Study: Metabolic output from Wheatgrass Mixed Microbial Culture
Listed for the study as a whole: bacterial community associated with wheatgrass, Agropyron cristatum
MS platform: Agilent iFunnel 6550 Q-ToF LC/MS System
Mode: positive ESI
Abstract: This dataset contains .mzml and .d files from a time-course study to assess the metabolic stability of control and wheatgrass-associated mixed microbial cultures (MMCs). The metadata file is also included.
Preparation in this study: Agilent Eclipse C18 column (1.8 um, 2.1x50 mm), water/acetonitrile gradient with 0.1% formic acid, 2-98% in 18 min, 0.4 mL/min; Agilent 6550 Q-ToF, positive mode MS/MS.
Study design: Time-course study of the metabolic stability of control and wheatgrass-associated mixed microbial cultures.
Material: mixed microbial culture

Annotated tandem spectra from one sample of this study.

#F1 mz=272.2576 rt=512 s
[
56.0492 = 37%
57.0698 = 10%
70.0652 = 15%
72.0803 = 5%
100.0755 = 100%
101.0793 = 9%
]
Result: Ion C16H34NO2+, likely [M+H]+ of C16H33NO2; structure open. (p = 0.90).
Possible structures for C16H33NO2 [M+H]+ (probability): 0.24 delmopinol, CCCC(CCC)CCCC1COCCN1CCO; 0.76 not listed
Peak assignments: 56.0492 C3H6N+; 57.0698 C4H9+; 70.0652 C4H8N+; 72.0803 C4H10N+; 100.0755 C5H10NO+

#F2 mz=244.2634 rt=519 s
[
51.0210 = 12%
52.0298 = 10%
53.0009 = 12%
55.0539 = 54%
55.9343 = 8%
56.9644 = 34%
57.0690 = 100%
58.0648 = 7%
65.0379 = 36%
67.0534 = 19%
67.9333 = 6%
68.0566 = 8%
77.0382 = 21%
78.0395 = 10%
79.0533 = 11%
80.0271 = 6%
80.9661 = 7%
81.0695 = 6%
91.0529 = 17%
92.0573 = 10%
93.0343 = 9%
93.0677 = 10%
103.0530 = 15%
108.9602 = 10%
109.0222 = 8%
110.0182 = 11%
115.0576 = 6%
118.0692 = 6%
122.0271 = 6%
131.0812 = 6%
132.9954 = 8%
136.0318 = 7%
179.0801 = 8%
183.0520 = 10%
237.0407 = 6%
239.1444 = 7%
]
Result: Composition C15H34NO+; not identified further. (p = 0.93).
Peak assignments: 55.0539 C4H7+; 57.0690 C4H9+; 58.0648 C3H8N+; 67.0534 C5H7+; 81.0695 C6H9+

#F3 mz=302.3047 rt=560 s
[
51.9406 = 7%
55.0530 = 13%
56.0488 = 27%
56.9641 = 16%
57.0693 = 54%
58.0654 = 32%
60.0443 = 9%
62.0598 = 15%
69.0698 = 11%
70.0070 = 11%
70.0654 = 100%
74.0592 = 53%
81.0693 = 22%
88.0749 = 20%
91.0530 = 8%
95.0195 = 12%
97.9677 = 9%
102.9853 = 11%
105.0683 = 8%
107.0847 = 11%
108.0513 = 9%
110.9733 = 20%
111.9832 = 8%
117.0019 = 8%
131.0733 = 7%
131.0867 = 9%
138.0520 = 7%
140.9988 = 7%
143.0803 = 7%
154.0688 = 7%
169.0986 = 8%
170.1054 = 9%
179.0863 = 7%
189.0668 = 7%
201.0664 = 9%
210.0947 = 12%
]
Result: Composition C18H40NO2+; not identified further. (p = 0.99).
Possible structures for C18H39NO2 [M+H]+ (probability): 0.14 2,2'-(Tetradecylimino)diethanol, CCCCCCCCCCCCCCN(CCO)CCO; 0.86 not listed
Peak assignments: 56.0488 C3H6N+; 57.0693 C4H9+; 58.0654 C3H8N+; 60.0443 C2H6NO+; 62.0598 C2H8NO+; 69.0698 C5H9+; 70.0654 C4H8N+; 74.0592 C3H8NO+; 81.0693 C6H9+; 88.0749 C4H10NO+; 107.0847 C8H11+

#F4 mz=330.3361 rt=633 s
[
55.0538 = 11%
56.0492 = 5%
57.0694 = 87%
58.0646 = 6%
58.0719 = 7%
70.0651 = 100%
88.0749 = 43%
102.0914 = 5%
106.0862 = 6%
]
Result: Composition C20H44NO2+; not identified further. (p = 0.97).
Peak assignments: 55.0538 C4H7+; 57.0694 C4H9+

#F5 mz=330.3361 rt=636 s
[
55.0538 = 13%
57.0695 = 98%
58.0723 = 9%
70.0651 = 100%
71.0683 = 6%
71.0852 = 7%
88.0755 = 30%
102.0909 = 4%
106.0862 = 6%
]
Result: Composition C20H44NO2+; not identified further. (p = 0.97).
Peak assignments: 55.0538 C4H7+; 57.0695 C4H9+; 71.0852 C5H11+

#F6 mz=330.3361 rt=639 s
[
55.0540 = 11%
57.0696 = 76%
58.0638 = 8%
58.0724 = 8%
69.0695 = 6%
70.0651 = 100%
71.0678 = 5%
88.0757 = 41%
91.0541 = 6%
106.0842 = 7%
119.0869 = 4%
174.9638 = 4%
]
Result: Composition C20H44NO2+; not identified further. (p = 0.97).
Peak assignments: 55.0540 C4H7+; 57.0696 C4H9+; 69.0695 C5H9+

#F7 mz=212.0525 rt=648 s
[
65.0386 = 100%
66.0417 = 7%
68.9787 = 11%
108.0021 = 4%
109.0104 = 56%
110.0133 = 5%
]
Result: Composition C13H10NS+; not identified further. Class: Benzothiazoles. (p = 0.98).
Peak assignments: 65.0386 C5H5+; 68.9787 C3HS+; 109.0104 C6H5S+

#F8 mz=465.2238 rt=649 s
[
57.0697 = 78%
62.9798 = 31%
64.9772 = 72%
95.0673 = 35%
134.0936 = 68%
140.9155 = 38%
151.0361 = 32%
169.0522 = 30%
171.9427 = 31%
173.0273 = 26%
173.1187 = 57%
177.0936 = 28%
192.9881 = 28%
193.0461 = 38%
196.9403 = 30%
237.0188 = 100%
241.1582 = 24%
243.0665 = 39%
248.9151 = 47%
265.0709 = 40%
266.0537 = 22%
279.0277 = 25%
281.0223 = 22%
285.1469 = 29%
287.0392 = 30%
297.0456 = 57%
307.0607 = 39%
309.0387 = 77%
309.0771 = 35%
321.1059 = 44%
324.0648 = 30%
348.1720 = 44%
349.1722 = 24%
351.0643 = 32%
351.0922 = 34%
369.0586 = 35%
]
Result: Unassigned.

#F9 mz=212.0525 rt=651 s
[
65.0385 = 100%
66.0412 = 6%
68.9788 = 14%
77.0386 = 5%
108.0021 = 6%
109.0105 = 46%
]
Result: Composition C13H10NS+; not identified further. (p = 0.98).
Peak assignments: 65.0385 C5H5+; 68.9788 C3HS+; 77.0386 C6H5+; 109.0105 C6H5S+

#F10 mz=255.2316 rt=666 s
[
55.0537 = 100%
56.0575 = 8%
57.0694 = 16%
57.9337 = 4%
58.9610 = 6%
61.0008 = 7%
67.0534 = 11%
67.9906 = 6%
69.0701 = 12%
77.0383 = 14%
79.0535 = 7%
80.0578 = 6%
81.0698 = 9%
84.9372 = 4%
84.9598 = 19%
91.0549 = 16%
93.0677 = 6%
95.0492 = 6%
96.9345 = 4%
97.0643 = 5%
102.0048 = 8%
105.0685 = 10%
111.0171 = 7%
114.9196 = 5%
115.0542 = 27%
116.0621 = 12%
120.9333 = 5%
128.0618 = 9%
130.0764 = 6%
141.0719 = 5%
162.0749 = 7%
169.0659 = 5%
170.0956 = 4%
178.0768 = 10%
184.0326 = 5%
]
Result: Composition C16H31O2+; not identified further. (p = 0.99).
Peak assignments: 55.0537 C4H7+; 57.0694 C4H9+; 67.0534 C5H7+; 69.0701 C5H9+; 77.0383 C6H5+; 79.0535 C6H7+; 81.0698 C6H9+; 91.0549 C7H7+; 95.0492 C6H7O+; 97.0643 C6H9O+

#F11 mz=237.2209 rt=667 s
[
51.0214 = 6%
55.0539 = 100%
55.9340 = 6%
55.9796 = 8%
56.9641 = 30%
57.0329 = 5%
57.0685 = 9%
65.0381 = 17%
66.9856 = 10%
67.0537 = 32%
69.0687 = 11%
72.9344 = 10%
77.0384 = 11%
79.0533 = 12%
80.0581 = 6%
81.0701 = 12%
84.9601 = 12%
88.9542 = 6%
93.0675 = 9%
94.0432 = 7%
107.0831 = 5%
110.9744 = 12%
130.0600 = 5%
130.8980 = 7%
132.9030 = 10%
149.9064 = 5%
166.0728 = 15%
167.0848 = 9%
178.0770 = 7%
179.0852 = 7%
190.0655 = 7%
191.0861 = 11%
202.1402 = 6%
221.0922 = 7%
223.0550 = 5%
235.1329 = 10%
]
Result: Composition C16H29O+; not identified further. (p = 0.93).
Peak assignments: 55.0539 C4H7+; 57.0329 C3H5O+; 65.0381 C5H5+; 67.0537 C5H7+; 77.0384 C6H5+; 79.0533 C6H7+; 81.0701 C6H9+

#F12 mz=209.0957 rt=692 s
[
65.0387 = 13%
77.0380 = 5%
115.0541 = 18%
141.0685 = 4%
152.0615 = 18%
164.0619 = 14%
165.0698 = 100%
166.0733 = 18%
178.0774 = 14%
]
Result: Composition C15H13O+; not identified further. (p = 0.94).
Peak assignments: 65.0387 C5H5+; 77.0380 C6H5+; 115.0541 C9H7+ (C6H6O lost); 152.0615 C12H8+•; 164.0619 C13H8+•; 165.0698 C13H9+ (C2H4O lost); 178.0774 C14H10+•

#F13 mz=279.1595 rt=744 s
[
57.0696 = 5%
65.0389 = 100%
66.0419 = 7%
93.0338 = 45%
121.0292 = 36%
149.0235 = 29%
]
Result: Ion C16H23O4+, likely [M+H]+ of C16H22O4; structure open. (p = 0.99).
Possible structures for C16H22O4 [M+H]+ (probability): 0.30 Dibutyl phthalate, CCCCOC(=O)c1ccccc1C(=O)OCCCC; 0.10 Diisobutyl phthalate, CC(C)COC(=O)c1ccccc1C(=O)OCC(C)C; 0.08 Octyl hydrogen phthalate, CCCCCCCCOC(=O)c1ccccc1C(=O)O; 0.03 Butyl isobutyl phthalate, CCCCOC(=O)c1ccccc1C(=O)OCC(C)C; 0.49 not listed
Peak assignments: 57.0696 C4H9+; 65.0389 C5H5+; 93.0338 C6H5O+; 121.0292 C7H5O2+; 149.0235 C8H5O3+

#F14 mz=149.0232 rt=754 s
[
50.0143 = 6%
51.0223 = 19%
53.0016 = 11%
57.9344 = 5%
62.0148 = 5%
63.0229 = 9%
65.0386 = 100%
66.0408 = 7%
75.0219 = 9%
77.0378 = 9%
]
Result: Composition C8H5O3+; not identified further. (p = 1.00).
Peak assignments: 51.0223 C4H3+ (C4H2O3 lost); 53.0016 C3HO+ (C5H4O2 lost); 63.0229 C5H3+ (C3H2O3 lost); 65.0386 C5H5+ (C3O3 lost); 77.0378 C6H5+ (C2O3 lost)

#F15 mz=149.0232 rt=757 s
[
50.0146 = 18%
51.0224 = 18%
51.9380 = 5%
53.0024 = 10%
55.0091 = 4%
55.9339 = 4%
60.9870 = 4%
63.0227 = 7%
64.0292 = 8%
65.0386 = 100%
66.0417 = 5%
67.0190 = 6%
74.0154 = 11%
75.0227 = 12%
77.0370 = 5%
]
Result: Composition C8H5O3+; not identified further. (p = 1.00).
Peak assignments: 50.0146 C4H2+•; 51.0224 C4H3+ (C4H2O3 lost); 53.0024 C3HO+ (C5H4O2 lost); 63.0227 C5H3+ (C3H2O3 lost); 65.0386 C5H5+ (C3O3 lost)

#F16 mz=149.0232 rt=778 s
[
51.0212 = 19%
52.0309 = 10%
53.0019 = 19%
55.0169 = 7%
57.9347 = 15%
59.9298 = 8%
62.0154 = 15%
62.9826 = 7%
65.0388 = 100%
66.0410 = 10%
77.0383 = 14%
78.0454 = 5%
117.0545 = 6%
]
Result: Composition C8H5O3+; not identified further. (p = 1.00).
Peak assignments: 53.0019 C3HO+ (C5H4O2 lost); 65.0388 C5H5+ (C3O3 lost); 77.0383 C6H5+ (C2O3 lost)

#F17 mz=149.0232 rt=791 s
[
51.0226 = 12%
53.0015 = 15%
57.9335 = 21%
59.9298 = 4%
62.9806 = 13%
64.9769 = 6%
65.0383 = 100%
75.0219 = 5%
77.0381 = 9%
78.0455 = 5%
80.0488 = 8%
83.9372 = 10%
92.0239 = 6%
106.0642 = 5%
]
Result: Composition C8H5O3+; not identified further. (p = 1.00).
Peak assignments: 51.0226 C4H3+ (C4H2O3 lost); 53.0015 C3HO+ (C5H4O2 lost); 65.0383 C5H5+ (C3O3 lost); 77.0381 C6H5+ (C2O3 lost)

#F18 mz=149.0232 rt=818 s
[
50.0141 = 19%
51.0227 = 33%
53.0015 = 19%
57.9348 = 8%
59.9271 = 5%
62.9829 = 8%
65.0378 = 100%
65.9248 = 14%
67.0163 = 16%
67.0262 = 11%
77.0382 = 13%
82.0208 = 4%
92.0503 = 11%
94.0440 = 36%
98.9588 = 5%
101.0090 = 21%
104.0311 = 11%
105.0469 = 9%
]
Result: Composition C8H5O3+; not identified further. (p = 0.91).
Peak assignments: 50.0141 C4H2+•; 51.0227 C4H3+ (C4H2O3 lost); 53.0015 C3HO+ (C5H4O2 lost); 65.0378 C5H5+ (C3O3 lost); 77.0382 C6H5+ (C2O3 lost)
